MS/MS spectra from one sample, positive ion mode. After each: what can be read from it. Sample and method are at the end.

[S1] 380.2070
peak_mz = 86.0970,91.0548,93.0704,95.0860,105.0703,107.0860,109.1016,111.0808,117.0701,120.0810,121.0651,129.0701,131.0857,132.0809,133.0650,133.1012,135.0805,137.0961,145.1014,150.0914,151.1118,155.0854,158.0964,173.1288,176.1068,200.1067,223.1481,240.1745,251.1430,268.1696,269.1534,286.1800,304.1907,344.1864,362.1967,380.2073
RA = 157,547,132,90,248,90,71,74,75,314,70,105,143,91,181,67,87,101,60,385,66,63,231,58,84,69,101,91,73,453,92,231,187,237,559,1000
Likely formula C20H29NO6 ([M+H]+, ion C20H30NO6+). (p = 0.91). Retention 5.3 min.
Assigned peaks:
- 86.0970 C5H12N+
- 91.0548 C7H7+
- 93.0704 C7H9+
- 95.0860 C7H11+
- 105.0703 C8H9+
- 107.0860 C8H11+
- 109.1016 C8H13+
- 111.0808 C7H11O+
- 117.0701 C9H9+
- 120.0810 C8H10N+
- 121.0651 C8H9O+
- 129.0701 C10H9+
- 131.0857 C10H11+
- 132.0809 C9H10N+
- 133.0650 C9H9O+
- 133.1012 C10H13+
- 135.0805 C9H11O+
- 137.0961 C9H13O+
- 145.1014 C11H13+
- 150.0914 C9H12NO+
- 151.1118 C10H15O+
- 155.0854 C12H11+
- 158.0964 C11H12N+
- 176.1068 C11H14NO+
- 200.1067 C13H14NO+
- 223.1481 C17H19+
- 240.1745 C17H22N+
- 251.1430 C18H19O+
- 268.1696 C18H22NO+
- 269.1534 C18H21O2+
- 286.1800 C18H24NO2+ (loss of C2H6O4)
- 304.1907 C18H26NO3+ (loss of C2H4O3)
- 344.1864 C20H26NO4+ (loss of 2 H2O)
- 362.1967 C20H28NO5+ (loss of H2O)
- 380.2073 C20H30NO6+ precursor

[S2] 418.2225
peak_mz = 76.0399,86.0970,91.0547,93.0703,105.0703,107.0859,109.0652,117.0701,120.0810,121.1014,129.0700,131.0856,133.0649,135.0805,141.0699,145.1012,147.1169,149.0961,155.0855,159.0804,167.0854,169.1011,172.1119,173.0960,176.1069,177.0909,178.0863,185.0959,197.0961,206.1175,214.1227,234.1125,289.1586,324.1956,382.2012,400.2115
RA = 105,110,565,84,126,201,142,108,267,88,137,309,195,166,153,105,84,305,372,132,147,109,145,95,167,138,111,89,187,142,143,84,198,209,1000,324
Ion formula C23H32NO6+; adduct and structure open. (p = 0.99). Retention 5.4 min.
Assigned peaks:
- 76.0399 C2H6NO2+
- 86.0970 C5H12N+
- 91.0547 C7H7+
- 93.0703 C7H9+
- 105.0703 C8H9+
- 107.0859 C8H11+
- 109.0652 C7H9O+
- 117.0701 C9H9+
- 120.0810 C8H10N+
- 121.1014 C9H13+
- 129.0700 C10H9+
- 131.0856 C10H11+
- 133.0649 C9H9O+
- 135.0805 C9H11O+
- 141.0699 C11H9+
- 145.1012 C11H13+
- 147.1169 C11H15+
- 149.0961 C10H13O+
- 155.0855 C12H11+
- 159.0804 C11H11O+
- 167.0854 C13H11+
- 169.1011 C13H13+
- 172.1119 C12H14N+
- 173.0960 C12H13O+
- 176.1069 C11H14NO+
- 177.0909 C11H13O2+
- 178.0863 C10H12NO2+
- 185.0959 C13H13O+
- 197.0961 C14H13O+
- 206.1175 C12H16NO2+
- 214.1227 C14H16NO+
- 234.1125 C13H16NO3+
- 289.1586 C21H21O+
- 324.1956 C21H26NO2+ (loss of C2H6O4)
- 382.2012 C23H28NO4+ (loss of 2 H2O)
- 400.2115 C23H30NO5+ (loss of H2O)

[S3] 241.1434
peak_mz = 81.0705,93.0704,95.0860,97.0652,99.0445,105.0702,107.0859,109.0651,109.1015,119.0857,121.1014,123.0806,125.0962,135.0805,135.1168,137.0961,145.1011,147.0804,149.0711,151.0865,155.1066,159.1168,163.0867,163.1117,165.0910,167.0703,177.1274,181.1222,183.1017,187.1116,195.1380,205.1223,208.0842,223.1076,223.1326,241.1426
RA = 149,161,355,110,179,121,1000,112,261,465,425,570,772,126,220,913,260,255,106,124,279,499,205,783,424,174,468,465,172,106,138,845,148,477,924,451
Likely formula C13H20O4 ([M+H]+, ion C13H21O4+). (p = 0.77). Retention 5.4 min.
Assigned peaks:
- 81.0705 C6H9+
- 93.0704 C7H9+
- 95.0860 C7H11+
- 97.0652 C6H9O+
- 99.0445 C5H7O2+
- 105.0702 C8H9+
- 107.0859 C8H11+
- 109.0651 C7H9O+
- 109.1015 C8H13+
- 119.0857 C9H11+
- 121.1014 C9H13+
- 123.0806 C8H11O+
- 125.0962 C8H13O+
- 135.0805 C9H11O+
- 135.1168 C10H15+
- 137.0961 C9H13O+
- 145.1011 C11H13+ (loss of C2H8O4)
- 147.0804 C10H11O+ (loss of C3H10O3)
- 155.1066 C9H15O2+ (loss of C4H6O2)
- 159.1168 C12H15+ (loss of CH6O4)
- 163.1117 C11H15O+ (loss of C2H6O3)
- 165.0910 C10H13O2+ (loss of C3H8O2)
- 167.0703 C9H11O3+ (loss of C4H10O)
- 177.1274 C12H17O+ (loss of CH2O2 + H2O)
- 181.1222 C11H17O2+ (loss of C2H4O2)
- 183.1017 C10H15O3+ (loss of C3H6O)
- 187.1116 C13H15O+ (loss of 3 H2O)
- 195.1380 C12H19O2+ (loss of CH2O2)
- 205.1223 C13H17O2+ (loss of 2 H2O)
- 223.1326 C13H19O3+ (loss of H2O)
- 241.1426 C13H21O4+ precursor

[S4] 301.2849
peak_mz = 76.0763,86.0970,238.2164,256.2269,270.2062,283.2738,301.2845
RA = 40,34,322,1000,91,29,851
Likely formula C17H36N2O2 ([M+H]+, ion C17H37N2O2+). (p = 0.78). Retention 5.4 min.
Chance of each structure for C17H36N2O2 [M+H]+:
- CN(C)CCCNC(=O)CCCCCCCCCCCO (in silico), p=0.13
- something else, p=0.87
Assigned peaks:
- 238.2164 C15H28NO+ (loss of C2H9NO)
- 256.2269 C15H30NO2+ (loss of C2H7N)
- 301.2845 C17H37N2O2+ precursor

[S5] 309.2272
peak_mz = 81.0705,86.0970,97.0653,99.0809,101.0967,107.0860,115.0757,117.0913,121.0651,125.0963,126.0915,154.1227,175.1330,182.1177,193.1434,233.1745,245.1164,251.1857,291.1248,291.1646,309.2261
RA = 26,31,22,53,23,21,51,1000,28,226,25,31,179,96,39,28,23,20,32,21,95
Likely formula C15H32O6 ([M+H]+, ion C15H33O6+). Likely class: Organooxygen compounds. (p = 0.94). Retention 5.3 min.
Chance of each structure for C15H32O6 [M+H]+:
- PPG (5), CC(O)COC(C)COC(C)COC(C)COC(C)CO, p=0.19
- OCCCOCCCOCCCOCCCOCCCO, p=0.10
- CC(O)COCC(C)OC(C)COCC(C)OC(C)CO, p=0.08
- CC(O)COC(C)COCC(C)OCC(C)OCC(C)O, p=0.05
- CC(O)COCC(C)OCC(C)OCC(C)OCC(C)O (in silico), p=0.03
- something else, p=0.55
Assigned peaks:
- 99.0809 C6H11O+
- 115.0757 C6H11O2+
- 117.0913 C6H13O2+
- 125.0963 C8H13O+
- 175.1330 C9H19O3+
- 309.2261 C15H33O6+ precursor

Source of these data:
Source given for the study: Lingulodinium
Mass spectrometer: Q Exactive
Material: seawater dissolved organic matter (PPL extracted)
Method: positive mode
Setting: coastal pier, red tide bloom
Data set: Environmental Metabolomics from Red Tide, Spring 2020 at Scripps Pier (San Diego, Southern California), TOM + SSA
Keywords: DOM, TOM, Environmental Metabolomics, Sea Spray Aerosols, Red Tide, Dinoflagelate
